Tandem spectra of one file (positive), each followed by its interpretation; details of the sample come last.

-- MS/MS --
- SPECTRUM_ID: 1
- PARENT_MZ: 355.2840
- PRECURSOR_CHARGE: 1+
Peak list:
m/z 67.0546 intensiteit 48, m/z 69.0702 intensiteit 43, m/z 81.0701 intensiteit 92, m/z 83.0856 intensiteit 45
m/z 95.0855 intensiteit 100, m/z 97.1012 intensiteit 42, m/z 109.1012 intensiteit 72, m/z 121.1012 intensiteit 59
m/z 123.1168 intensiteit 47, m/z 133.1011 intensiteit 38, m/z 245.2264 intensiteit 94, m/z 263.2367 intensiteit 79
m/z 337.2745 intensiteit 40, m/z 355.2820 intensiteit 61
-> [M+H]+ of C21H38O4. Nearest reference: MG 18:2; the fit is partial. It comes off at 7.5 min.
Fragment ions: 355.2820 precursor | 337.2745 C21H37O3+ | 263.2367 C18H31O+ | 245.2264 C18H29+ | 133.1011 C10H13+ | 123.1168 C9H15+ | 121.1012 C9H13+ | 109.1012 C8H13+ | 97.1012 C7H13+ | 95.0855 C7H11+ | 83.0856 C6H11+ | 81.0701 C6H9+

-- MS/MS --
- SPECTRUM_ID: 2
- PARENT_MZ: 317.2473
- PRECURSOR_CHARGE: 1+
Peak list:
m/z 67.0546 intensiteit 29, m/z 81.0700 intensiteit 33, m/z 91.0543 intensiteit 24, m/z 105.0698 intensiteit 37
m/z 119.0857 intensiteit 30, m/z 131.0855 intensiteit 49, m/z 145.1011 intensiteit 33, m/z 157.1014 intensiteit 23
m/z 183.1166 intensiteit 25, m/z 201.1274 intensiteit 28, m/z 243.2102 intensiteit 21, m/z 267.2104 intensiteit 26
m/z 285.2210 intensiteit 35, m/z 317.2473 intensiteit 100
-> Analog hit: FA 20:4;O | [M+H-H2O]+ | delta +14.0157 | +CH2. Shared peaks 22, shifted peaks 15. That gives C21H33O2+. Most simply one more CH2 (methylated form or homolog), position undetermined. Treat the relationship as a lead only. It comes off at 7.5 min.
Fragment ions: 317.2473 precursor | 285.2210 C20H29O+ | 267.2104 C20H27+ | 243.2102 C18H27+ | 201.1274 C14H17O+ | 157.1014 C12H13+ | 145.1011 C11H13+ | 131.0855 C10H11+ | 119.0857 C9H11+ | 105.0698 C8H9+ | 91.0543 C7H7+ | 81.0700 C6H9+ | 67.0546 C5H7+

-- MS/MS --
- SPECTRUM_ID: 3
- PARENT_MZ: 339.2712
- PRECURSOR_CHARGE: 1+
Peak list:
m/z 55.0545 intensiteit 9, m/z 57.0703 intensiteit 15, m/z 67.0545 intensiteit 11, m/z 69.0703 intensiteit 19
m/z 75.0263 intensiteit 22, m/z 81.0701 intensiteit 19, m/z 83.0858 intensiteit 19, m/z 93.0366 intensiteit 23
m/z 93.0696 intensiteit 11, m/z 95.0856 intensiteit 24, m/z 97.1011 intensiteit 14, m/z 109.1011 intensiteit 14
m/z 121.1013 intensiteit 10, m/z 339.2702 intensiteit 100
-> The ion is best explained as C21H39OS+. It comes off at 8.0 min.
Fragment ions: 339.2702 precursor | 121.1013 C9H13+ | 109.1011 C8H13+ | 97.1011 C7H13+ | 95.0856 C7H11+ | 93.0696 C7H9+ | 93.0366 C3H9OS+ | 83.0858 C6H11+ | 81.0701 C6H9+ | 75.0263 C3H7S+ | 69.0703 C5H9+ | 67.0545 C5H7+ | 57.0703 C4H9+ | 55.0545 C4H7+

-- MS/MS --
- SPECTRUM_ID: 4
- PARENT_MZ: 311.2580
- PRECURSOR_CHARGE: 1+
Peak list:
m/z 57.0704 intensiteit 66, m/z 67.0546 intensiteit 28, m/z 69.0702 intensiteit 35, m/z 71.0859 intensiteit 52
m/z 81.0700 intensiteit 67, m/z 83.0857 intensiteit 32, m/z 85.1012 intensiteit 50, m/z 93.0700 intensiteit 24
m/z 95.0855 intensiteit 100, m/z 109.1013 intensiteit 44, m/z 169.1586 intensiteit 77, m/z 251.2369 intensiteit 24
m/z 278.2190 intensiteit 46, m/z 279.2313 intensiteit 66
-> Ion formula C19H35O3+; adduct and structure open. It comes off at 7.0 min.
Fragment ions: 279.2313 C18H31O2+ | 251.2369 C17H31O+ | 169.1586 C11H21O+ | 109.1013 C8H13+ | 95.0855 C7H11+ | 93.0700 C7H9+ | 85.1012 C6H13+ | 83.0857 C6H11+ | 81.0700 C6H9+ | 71.0859 C5H11+ | 69.0702 C5H9+ | 67.0546 C5H7+ | 57.0704 C4H9+

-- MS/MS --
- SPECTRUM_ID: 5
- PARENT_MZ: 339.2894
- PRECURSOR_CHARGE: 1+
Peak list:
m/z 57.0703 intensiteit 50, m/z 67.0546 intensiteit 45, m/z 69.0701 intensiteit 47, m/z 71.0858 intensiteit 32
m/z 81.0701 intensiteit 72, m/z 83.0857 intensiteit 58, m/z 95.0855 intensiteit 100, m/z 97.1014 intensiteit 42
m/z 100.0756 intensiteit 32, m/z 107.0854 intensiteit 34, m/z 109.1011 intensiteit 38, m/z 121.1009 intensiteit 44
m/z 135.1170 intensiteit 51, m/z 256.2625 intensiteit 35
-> [M+H-H2O]+ of MG 18:1, C21H40O4; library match, given at the level the spectrum supports. The isomer FA 21:1;O2 fits about as well. It comes off at 7.6 min.
Fragment ions: 135.1170 C10H15+ | 121.1009 C9H13+ | 109.1011 C8H13+ | 107.0854 C8H11+ | 97.1014 C7H13+ | 95.0855 C7H11+ | 83.0857 C6H11+ | 81.0701 C6H9+ | 71.0858 C5H11+ | 69.0701 C5H9+ | 67.0546 C5H7+ | 57.0703 C4H9+

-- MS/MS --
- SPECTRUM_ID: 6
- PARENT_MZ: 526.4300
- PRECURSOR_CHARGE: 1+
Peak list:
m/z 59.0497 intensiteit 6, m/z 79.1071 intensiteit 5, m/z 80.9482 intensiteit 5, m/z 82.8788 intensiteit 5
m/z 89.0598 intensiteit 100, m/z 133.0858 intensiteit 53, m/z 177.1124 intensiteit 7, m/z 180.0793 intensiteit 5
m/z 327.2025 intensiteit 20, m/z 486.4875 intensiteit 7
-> Likely formula C27H56O8 ([M+NH4]+, ion C27H60NO8+). It comes off at 7.4 min.
Candidates for C27H56O8 [M+NH4]+, with the chance of each: CCCCCCCCCCCCCOCCOCCOCCOCCOCCOCCOCCO, p=0.19 | CCCCCCCCCCCC(C)OCCOCCOCCOCCOCCOCCOCCO (in silico), p=0.10 | something else, p=0.71
Fragment ions: 327.2025 C14H31O8+ | 59.0497 C3H7O+

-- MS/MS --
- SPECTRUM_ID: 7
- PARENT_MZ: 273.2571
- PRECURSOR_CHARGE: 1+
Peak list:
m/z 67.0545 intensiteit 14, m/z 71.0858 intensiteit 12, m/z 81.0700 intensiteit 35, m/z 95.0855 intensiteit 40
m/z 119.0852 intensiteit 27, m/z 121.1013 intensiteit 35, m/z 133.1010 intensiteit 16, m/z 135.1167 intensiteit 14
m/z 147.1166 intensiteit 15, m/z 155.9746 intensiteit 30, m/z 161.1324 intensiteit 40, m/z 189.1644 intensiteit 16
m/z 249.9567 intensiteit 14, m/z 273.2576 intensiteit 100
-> Ion formula C20H33+; adduct and structure open. It comes off at 8.0 min.
Fragment ions: 273.2576 precursor | 189.1644 C14H21+ | 161.1324 C12H17+ | 147.1166 C11H15+ | 135.1167 C10H15+ | 133.1010 C10H13+ | 121.1013 C9H13+ | 119.0852 C9H11+ | 95.0855 C7H11+ | 81.0700 C6H9+ | 71.0858 C5H11+ | 67.0545 C5H7+

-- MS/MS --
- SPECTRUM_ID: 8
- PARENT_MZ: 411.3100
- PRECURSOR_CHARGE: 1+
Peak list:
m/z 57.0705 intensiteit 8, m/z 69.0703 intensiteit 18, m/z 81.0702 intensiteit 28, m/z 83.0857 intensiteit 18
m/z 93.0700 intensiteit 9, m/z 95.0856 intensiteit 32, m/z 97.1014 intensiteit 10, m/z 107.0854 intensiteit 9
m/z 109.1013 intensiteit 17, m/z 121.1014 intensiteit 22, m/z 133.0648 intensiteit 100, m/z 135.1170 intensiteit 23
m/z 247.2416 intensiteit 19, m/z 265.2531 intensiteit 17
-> Ion formula C24H43O5+; adduct and structure open. It comes off at 8.0 min.
Candidates, with the chance of each: CCCCCCCCC=CCCCCCCCC(=O)OC1COC2C(O)COC12 as [M+H]+, p=0.11 | Sorbitan monooleate, CCCCCCCCC=CCCCCCCCC(=O)OCC(O)C1OCC(O)C1O as [M+H-H2O]+, p=0.07 | CCCCCCCCC=CCCCCCCCC(=O)OCC1(CO)CCC(=O)O1 as [M+H]+, p=0.04 | something else, p=0.78
Fragment ions: 265.2531 C18H33O+ | 247.2416 C18H31+ | 135.1170 C10H15+ | 133.0648 C9H9O+ | 121.1014 C9H13+ | 109.1013 C8H13+ | 107.0854 C8H11+ | 97.1014 C7H13+ | 95.0856 C7H11+ | 93.0700 C7H9+ | 83.0857 C6H11+ | 81.0702 C6H9+ | 69.0703 C5H9+ | 57.0705 C4H9+

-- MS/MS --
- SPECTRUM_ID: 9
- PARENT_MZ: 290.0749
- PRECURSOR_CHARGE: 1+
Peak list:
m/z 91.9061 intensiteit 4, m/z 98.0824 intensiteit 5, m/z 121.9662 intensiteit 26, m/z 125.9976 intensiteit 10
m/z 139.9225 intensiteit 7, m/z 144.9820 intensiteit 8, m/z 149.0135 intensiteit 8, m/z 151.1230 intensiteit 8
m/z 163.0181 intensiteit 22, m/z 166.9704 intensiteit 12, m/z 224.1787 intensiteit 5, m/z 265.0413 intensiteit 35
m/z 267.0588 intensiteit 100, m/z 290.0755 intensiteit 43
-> No confident match or formula. It comes off at 8.8 min.

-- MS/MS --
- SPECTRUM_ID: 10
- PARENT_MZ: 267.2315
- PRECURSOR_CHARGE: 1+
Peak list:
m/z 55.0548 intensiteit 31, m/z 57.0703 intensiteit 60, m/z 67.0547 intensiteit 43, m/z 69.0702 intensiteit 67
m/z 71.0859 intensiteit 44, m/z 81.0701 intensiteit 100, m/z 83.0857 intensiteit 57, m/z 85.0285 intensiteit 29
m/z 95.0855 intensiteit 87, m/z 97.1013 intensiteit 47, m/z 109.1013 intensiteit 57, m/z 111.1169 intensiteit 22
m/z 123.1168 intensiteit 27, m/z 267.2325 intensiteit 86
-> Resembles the [M+H-H2O]+ spectrum of FA 18:1 (m/z 265.2526); the precursor differs by +O -CH2. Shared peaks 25, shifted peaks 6. That gives C17H31O2+. The scaffold is a hypothesis. It comes off at 7.6 min.
Fragment ions: 267.2325 precursor | 123.1168 C9H15+ | 111.1169 C8H15+ | 109.1013 C8H13+ | 97.1013 C7H13+ | 95.0855 C7H11+ | 85.0285 C4H5O2+ | 83.0857 C6H11+ | 81.0701 C6H9+ | 71.0859 C5H11+ | 69.0702 C5H9+ | 67.0547 C5H7+ | 57.0703 C4H9+ | 55.0548 C4H7+

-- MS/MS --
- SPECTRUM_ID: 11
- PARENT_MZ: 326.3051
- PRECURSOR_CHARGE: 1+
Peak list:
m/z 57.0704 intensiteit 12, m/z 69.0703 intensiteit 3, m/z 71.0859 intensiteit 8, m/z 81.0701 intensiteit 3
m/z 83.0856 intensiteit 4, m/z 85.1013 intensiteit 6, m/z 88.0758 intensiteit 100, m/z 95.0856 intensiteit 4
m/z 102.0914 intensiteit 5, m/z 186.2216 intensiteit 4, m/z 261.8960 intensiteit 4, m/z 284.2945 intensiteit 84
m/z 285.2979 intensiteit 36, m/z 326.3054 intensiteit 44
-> Ion formula C20H40NO2+; adduct and structure open. It comes off at 8.3 min.
Fragment ions: 326.3054 precursor | 284.2945 C18H38NO+ | 102.0914 C5H12NO+ | 95.0856 C7H11+ | 88.0758 C4H10NO+ | 85.1013 C6H13+ | 71.0859 C5H11+ | 57.0704 C4H9+

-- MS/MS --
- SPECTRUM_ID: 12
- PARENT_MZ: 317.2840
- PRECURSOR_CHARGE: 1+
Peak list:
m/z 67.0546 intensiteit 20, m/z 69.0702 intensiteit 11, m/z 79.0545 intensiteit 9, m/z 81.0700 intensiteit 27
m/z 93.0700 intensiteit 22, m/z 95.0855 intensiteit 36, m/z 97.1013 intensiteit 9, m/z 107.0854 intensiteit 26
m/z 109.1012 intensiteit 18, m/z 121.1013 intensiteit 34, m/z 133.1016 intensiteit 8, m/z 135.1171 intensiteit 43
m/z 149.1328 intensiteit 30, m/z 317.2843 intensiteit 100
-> Ion formula C22H37O+; adduct and structure open. It comes off at 8.2 min.
Fragment ions: 317.2843 precursor | 149.1328 C11H17+ | 135.1171 C10H15+ | 133.1016 C10H13+ | 121.1013 C9H13+ | 109.1012 C8H13+ | 107.0854 C8H11+ | 97.1013 C7H13+ | 95.0855 C7H11+ | 93.0700 C7H9+ | 81.0700 C6H9+ | 79.0545 C6H7+ | 69.0702 C5H9+ | 67.0546 C5H7+

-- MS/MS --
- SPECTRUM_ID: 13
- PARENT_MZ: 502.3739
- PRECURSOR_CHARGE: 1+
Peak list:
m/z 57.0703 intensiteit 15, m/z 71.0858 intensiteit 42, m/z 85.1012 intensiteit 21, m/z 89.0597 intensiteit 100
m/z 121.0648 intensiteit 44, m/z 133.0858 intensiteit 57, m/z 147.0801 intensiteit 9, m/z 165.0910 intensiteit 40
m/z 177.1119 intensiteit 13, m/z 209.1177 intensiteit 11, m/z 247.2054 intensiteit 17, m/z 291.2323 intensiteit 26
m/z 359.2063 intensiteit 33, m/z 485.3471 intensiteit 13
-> Ion formula C27H52NO7+; adduct and structure open. Class: Benzene and substituted derivatives. It comes off at 6.9 min.
Fragment ions: 485.3471 C27H49O7+ | 359.2063 C18H31O7+ | 247.2054 C17H27O+ | 209.1177 C12H17O3+ | 165.0910 C10H13O2+ | 147.0801 C10H11O+ | 121.0648 C8H9O+ | 85.1012 C6H13+ | 71.0858 C5H11+ | 57.0703 C4H9+

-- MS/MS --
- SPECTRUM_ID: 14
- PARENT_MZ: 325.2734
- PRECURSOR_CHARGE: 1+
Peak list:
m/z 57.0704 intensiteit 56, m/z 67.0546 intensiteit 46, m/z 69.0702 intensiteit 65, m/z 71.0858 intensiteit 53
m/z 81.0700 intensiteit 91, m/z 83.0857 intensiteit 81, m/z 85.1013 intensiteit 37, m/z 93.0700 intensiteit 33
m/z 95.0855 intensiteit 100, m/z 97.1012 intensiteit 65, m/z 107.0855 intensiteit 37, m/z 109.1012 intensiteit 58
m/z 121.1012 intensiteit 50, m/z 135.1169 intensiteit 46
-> Ion formula C20H37O3+; adduct and structure open. It comes off at 7.3 min.
Fragment ions: 135.1169 C10H15+ | 121.1012 C9H13+ | 109.1012 C8H13+ | 107.0855 C8H11+ | 97.1012 C7H13+ | 95.0855 C7H11+ | 93.0700 C7H9+ | 85.1013 C6H13+ | 83.0857 C6H11+ | 81.0700 C6H9+ | 71.0858 C5H11+ | 69.0702 C5H9+ | 67.0546 C5H7+ | 57.0704 C4H9+

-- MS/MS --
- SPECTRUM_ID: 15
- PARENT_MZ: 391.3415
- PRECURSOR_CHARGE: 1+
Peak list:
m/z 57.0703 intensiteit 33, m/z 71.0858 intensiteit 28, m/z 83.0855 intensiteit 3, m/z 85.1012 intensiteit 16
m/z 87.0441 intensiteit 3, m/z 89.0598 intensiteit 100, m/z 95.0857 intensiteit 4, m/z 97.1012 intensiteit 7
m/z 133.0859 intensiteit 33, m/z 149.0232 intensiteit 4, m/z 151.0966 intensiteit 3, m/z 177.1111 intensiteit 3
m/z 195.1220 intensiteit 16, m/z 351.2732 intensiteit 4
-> Ion formula C22H47O5+; adduct and structure open. Class: Organooxygen compounds. It comes off at 8.0 min.
Fragment ions: 195.1220 C8H19O5+ | 97.1012 C7H13+ | 85.1012 C6H13+ | 71.0858 C5H11+ | 57.0703 C4H9+

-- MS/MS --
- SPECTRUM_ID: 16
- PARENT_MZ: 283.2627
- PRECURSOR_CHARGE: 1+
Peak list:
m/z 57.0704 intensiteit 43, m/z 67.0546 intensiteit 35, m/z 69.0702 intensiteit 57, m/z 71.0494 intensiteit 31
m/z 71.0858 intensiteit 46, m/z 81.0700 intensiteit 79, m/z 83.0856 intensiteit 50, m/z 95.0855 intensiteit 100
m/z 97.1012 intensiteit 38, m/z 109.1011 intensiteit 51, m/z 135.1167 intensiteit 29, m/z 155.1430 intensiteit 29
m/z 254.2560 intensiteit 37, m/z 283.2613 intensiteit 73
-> C18H34O2, [M+H]+: FA 18:1 or an isomer (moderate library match). Double-bond position and branching are not determined. It comes off at 7.7 min.
Fragment ions: 283.2613 precursor | 155.1430 C10H19O+ | 135.1167 C10H15+ | 109.1011 C8H13+ | 97.1012 C7H13+ | 95.0855 C7H11+ | 83.0856 C6H11+ | 81.0700 C6H9+ | 71.0858 C5H11+ | 71.0494 C4H7O+ | 69.0702 C5H9+ | 67.0546 C5H7+ | 57.0704 C4H9+

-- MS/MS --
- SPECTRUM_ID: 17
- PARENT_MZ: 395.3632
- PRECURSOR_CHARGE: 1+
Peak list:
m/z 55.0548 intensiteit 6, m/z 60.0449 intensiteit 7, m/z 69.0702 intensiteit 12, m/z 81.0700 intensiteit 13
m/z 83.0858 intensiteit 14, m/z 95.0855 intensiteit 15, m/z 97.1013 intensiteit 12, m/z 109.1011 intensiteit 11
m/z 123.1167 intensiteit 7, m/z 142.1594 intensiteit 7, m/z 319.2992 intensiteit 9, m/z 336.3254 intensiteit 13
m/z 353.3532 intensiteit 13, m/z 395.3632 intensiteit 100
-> Ion formula probably C24H47N2O2+. It comes off at 7.9 min.
Fragment ions: 395.3632 precursor | 353.3532 C22H45N2O+ | 336.3254 C22H42NO+ | 319.2992 C22H39O+ | 142.1594 C9H20N+ | 123.1167 C9H15+ | 109.1011 C8H13+ | 97.1013 C7H13+ | 95.0855 C7H11+ | 83.0858 C6H11+ | 81.0700 C6H9+ | 69.0702 C5H9+ | 60.0449 C2H6NO+ | 55.0548 C4H7+

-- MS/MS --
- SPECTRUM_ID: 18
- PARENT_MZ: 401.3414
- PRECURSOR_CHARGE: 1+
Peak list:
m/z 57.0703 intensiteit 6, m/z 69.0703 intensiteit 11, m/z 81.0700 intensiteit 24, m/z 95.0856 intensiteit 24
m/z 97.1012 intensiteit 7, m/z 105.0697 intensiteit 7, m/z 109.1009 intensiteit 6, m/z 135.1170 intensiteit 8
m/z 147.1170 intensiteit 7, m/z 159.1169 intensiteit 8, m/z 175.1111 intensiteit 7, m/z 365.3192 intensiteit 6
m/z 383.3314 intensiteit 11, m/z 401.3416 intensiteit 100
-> Ion formula C27H45O2+; adduct and structure open. It comes off at 8.8 min.
Fragment ions: 401.3416 precursor | 383.3314 C27H43O+ | 365.3192 C27H41+ | 175.1111 C12H15O+ | 159.1169 C12H15+ | 147.1170 C11H15+ | 135.1170 C10H15+ | 109.1009 C8H13+ | 105.0697 C8H9+ | 97.1012 C7H13+ | 95.0856 C7H11+ | 81.0700 C6H9+ | 69.0703 C5H9+ | 57.0703 C4H9+

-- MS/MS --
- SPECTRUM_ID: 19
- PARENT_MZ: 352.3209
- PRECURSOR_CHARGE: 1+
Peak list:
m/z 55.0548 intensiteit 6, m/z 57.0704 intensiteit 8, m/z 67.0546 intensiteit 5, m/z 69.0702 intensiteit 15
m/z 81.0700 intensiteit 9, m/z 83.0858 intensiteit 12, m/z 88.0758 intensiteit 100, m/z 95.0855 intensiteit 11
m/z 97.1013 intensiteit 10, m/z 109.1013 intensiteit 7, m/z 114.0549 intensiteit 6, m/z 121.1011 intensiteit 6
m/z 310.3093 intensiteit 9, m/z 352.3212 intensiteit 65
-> Likely formula C22H41NO2 ([M+H]+, ion C22H42NO2+). It comes off at 8.4 min.
Candidates for C22H41NO2 [M+H]+, with the chance of each: 1-morpholin-4-yloctadec-9-en-1-one, CCCCCCCCC=CCCCCCCCC(=O)N1CCOCC1, p=0.45 | something else, p=0.55
Fragment ions: 352.3212 precursor | 310.3093 C20H40NO+ | 121.1011 C9H13+ | 114.0549 C5H8NO2+ | 109.1013 C8H13+ | 97.1013 C7H13+ | 95.0855 C7H11+ | 88.0758 C4H10NO+ | 83.0858 C6H11+ | 81.0700 C6H9+ | 69.0702 C5H9+ | 67.0546 C5H7+ | 57.0704 C4H9+ | 55.0548 C4H7+

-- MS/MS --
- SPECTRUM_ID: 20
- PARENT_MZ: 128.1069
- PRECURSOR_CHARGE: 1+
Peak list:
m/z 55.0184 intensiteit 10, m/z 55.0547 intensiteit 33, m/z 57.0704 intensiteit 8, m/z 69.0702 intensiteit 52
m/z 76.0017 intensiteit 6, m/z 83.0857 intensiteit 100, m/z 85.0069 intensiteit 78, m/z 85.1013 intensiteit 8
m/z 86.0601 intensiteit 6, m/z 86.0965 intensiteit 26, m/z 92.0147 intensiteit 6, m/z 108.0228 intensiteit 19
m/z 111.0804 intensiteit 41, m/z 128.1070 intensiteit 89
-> Ion formula C7H14NO+; adduct and structure open. It comes off at 7.3 min.
Fragment ions: 128.1070 precursor | 111.0804 C7H11O+ | 86.0965 C5H12N+ | 86.0601 C4H8NO+ | 85.1013 C6H13+ | 83.0857 C6H11+ | 69.0702 C5H9+ | 57.0704 C4H9+ | 55.0547 C4H7+ | 55.0184 C3H3O+

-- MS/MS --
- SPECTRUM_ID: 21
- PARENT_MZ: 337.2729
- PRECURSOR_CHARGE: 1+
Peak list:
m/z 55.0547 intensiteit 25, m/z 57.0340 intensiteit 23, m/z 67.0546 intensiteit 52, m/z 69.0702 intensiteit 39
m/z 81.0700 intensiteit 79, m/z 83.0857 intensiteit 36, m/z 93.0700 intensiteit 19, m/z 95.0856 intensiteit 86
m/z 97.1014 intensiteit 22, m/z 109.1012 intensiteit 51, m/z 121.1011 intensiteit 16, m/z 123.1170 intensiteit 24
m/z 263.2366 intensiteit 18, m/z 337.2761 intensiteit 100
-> Not annotated. It comes off at 7.5 min.

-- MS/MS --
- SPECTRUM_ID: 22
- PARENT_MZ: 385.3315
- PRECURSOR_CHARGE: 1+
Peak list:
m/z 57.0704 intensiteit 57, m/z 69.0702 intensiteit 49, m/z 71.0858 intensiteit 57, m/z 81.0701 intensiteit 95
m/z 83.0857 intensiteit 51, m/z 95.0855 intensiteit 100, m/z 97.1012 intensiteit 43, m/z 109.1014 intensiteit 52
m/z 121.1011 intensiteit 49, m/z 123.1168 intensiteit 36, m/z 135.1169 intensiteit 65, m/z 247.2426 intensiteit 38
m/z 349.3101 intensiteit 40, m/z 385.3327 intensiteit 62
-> Likely formula C23H44O4 ([M+H]+, ion C23H45O4+). It comes off at 8.2 min.
Candidates for C23H44O4 [M+H]+, with the chance of each: Tricosanedioic acid, O=C(O)CCCCCCCCCCCCCCCCCCCCCC(=O)O, p=0.07 | something else, p=0.93
Fragment ions: 385.3327 precursor | 349.3101 C23H41O2+ | 135.1169 C10H15+ | 123.1168 C9H15+ | 121.1011 C9H13+ | 109.1014 C8H13+ | 97.1012 C7H13+ | 95.0855 C7H11+ | 83.0857 C6H11+ | 81.0701 C6H9+ | 71.0858 C5H11+ | 69.0702 C5H9+ | 57.0704 C4H9+

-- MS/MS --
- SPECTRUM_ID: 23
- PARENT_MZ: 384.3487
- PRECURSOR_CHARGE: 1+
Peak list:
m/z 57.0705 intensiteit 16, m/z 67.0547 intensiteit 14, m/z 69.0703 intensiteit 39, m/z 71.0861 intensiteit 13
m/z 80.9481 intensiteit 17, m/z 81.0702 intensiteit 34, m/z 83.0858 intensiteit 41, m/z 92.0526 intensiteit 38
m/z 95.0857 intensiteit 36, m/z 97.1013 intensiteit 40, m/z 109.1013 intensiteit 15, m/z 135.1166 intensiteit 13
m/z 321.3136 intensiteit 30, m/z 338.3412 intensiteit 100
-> Likely formula C23H45NO3 ([M+H]+, ion C23H46NO3+). It comes off at 8.3 min.
Fragment ions: 338.3412 C22H44NO+ | 135.1166 C10H15+ | 109.1013 C8H13+ | 97.1013 C7H13+ | 95.0857 C7H11+ | 83.0858 C6H11+ | 81.0702 C6H9+ | 71.0861 C5H11+ | 69.0703 C5H9+ | 67.0547 C5H7+ | 57.0705 C4H9+

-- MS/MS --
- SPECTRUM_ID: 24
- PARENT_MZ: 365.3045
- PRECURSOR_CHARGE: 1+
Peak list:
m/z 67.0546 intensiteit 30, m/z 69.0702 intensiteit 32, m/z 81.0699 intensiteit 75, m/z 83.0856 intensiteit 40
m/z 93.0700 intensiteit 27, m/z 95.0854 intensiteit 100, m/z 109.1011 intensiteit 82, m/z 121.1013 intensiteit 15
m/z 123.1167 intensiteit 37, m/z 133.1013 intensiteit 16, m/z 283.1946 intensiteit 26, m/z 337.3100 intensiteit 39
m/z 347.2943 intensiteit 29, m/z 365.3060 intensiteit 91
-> Ion formula C23H41O3+; adduct and structure open. It comes off at 7.7 min.
Fragment ions: 365.3060 precursor | 347.2943 C23H39O2+ | 337.3100 C22H41O2+ | 133.1013 C10H13+ | 123.1167 C9H15+ | 121.1013 C9H13+ | 109.1011 C8H13+ | 95.0854 C7H11+ | 93.0700 C7H9+ | 83.0856 C6H11+ | 81.0699 C6H9+ | 69.0702 C5H9+ | 67.0546 C5H7+

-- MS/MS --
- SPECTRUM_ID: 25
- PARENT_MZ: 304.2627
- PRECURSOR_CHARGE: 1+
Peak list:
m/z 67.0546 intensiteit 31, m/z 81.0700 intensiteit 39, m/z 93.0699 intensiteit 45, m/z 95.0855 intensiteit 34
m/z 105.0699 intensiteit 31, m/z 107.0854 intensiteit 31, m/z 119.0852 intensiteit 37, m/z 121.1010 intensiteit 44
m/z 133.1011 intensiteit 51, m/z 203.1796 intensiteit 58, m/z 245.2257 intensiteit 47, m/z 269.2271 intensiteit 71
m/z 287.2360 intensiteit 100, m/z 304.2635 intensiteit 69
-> Tentative: FA 20:4 amide (C20H33NO, [M+H]+). It comes off at 7.4 min.
Fragment ions: 304.2635 precursor | 287.2360 C20H31O+ | 269.2271 C20H29+ | 245.2257 C18H29+ | 203.1796 C15H23+ | 133.1011 C10H13+ | 121.1010 C9H13+ | 119.0852 C9H11+ | 107.0854 C8H11+ | 105.0699 C8H9+ | 95.0855 C7H11+ | 93.0699 C7H9+

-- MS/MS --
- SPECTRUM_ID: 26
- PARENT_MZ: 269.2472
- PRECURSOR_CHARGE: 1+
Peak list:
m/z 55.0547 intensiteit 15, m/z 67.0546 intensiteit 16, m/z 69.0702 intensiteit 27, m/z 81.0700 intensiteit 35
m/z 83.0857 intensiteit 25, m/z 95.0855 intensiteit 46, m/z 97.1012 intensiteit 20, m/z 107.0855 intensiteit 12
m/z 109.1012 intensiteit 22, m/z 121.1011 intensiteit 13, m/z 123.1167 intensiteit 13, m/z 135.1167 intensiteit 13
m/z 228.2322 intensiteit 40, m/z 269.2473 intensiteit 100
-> Ion formula C17H33O2+; adduct and structure open. It comes off at 7.1 min.
Fragment ions: 269.2473 precursor | 135.1167 C10H15+ | 123.1167 C9H15+ | 121.1011 C9H13+ | 109.1012 C8H13+ | 107.0855 C8H11+ | 97.1012 C7H13+ | 95.0855 C7H11+ | 83.0857 C6H11+ | 81.0700 C6H9+ | 69.0702 C5H9+ | 67.0546 C5H7+ | 55.0547 C4H7+

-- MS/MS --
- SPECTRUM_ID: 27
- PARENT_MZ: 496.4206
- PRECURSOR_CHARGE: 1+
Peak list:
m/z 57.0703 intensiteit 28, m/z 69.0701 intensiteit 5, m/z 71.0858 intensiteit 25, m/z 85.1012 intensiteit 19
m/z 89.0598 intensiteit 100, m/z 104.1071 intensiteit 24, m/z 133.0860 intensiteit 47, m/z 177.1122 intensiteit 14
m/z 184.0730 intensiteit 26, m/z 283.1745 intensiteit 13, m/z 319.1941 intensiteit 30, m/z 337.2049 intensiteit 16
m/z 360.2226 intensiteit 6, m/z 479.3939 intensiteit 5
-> Ion formula C26H58NO7+; adduct and structure open. Class: Organooxygen compounds. It comes off at 7.9 min.
Fragment ions: 479.3939 C26H55O7+ | 283.1745 C12H27O7+ | 85.1012 C6H13+ | 71.0858 C5H11+ | 69.0701 C5H9+ | 57.0703 C4H9+

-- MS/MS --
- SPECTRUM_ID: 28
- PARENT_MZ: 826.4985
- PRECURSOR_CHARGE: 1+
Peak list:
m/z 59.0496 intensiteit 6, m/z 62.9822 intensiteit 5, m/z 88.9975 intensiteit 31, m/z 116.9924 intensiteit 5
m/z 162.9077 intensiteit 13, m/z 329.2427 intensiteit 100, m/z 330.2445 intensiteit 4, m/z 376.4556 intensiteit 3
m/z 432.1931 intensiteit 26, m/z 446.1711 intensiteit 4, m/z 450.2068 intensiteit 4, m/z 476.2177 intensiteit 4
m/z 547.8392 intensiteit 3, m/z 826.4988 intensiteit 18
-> No annotation. It comes off at 8.5 min.

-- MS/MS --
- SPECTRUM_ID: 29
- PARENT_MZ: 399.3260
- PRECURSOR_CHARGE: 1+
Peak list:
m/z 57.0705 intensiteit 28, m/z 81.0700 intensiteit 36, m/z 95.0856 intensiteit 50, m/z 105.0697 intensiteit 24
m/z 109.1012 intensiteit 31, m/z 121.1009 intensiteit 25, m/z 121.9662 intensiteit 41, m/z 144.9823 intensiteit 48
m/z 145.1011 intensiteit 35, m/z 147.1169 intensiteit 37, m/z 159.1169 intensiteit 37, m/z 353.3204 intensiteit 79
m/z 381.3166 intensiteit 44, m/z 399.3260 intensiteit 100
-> Ion formula C27H43O2+; adduct and structure open. It comes off at 8.3 min.
Fragment ions: 399.3260 precursor | 381.3166 C27H41O+ | 353.3204 C26H41+ | 159.1169 C12H15+ | 147.1169 C11H15+ | 145.1011 C11H13+ | 121.1009 C9H13+ | 109.1012 C8H13+ | 105.0697 C8H9+ | 95.0856 C7H11+ | 81.0700 C6H9+ | 57.0705 C4H9+

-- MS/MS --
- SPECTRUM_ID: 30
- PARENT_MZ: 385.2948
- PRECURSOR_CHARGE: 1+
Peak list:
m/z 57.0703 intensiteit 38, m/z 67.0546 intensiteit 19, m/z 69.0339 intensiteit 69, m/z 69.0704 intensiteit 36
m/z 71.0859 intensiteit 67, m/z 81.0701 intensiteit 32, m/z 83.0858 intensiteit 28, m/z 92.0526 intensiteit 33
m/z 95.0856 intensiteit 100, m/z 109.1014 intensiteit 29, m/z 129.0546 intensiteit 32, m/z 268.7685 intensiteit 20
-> Ion formula C22H41O5+; adduct and structure open. It comes off at 8.3 min.
Candidates for C22H42O6 [M+H-H2O]+, with the chance of each: Span 40, CCCCCCCCCCCCCCCC(=O)OCC(O)C1OCC(O)C1O, p=0.30 | something else, p=0.70
Fragment ions: 129.0546 C6H9O3+ | 109.1014 C8H13+ | 95.0856 C7H11+ | 83.0858 C6H11+ | 81.0701 C6H9+ | 71.0859 C5H11+ | 69.0704 C5H9+ | 69.0339 C4H5O+ | 67.0546 C5H7+ | 57.0703 C4H9+

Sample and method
Species: Mus musculus
Instrument: Q Exactive
Treatment: sleep deprivation
Method: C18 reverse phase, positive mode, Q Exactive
Strain: C57BL/6N
Extract: methanol-water (4:1)
Material: serum
Dataset: ONR Primary - plasma
Accession: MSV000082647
